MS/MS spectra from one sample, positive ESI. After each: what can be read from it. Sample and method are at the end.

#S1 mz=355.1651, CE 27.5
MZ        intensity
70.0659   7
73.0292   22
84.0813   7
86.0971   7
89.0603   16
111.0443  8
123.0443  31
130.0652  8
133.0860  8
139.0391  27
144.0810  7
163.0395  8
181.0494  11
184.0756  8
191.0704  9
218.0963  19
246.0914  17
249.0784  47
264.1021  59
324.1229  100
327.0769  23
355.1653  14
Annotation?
Peaks explained: 324.1229 C19H18NO4+, 264.1021 C17H14NO2+, 218.0963 C16H12N+, 139.0391 C7H7O3+, 123.0443 C7H7O2+, 73.0292 C3H5O2+. Tentative composition C20H23N2O4+.

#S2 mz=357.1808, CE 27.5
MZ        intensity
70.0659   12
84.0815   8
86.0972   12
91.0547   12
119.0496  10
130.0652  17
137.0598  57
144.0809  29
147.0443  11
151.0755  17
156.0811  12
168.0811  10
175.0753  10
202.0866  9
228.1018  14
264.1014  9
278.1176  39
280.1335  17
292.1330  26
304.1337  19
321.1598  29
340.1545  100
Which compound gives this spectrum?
Fragments: 340.1545 C20H22NO4+, 278.1176 C18H16NO2+, 144.0809 C10H10N+, 137.0598 C8H9O2+. Tentative composition C20H25N2O4+.

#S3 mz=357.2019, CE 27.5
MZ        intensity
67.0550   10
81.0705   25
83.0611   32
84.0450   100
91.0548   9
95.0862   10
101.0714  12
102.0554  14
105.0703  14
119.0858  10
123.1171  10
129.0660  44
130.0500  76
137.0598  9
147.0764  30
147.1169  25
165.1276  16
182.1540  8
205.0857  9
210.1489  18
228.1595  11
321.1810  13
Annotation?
Peaks explained: 130.0500 C5H8NO3+, 129.0660 C5H9N2O2+, 84.0450 C4H6NO+, 83.0611 C4H7N2+. Likely formula C17H28N2O6 ([M+H]+, ion C17H29N2O6+). Likely class: Carboxylic acids and derivatives.

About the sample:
Species named by the depositors: Tamarindus indica
Acquired on: Q Exactive
Data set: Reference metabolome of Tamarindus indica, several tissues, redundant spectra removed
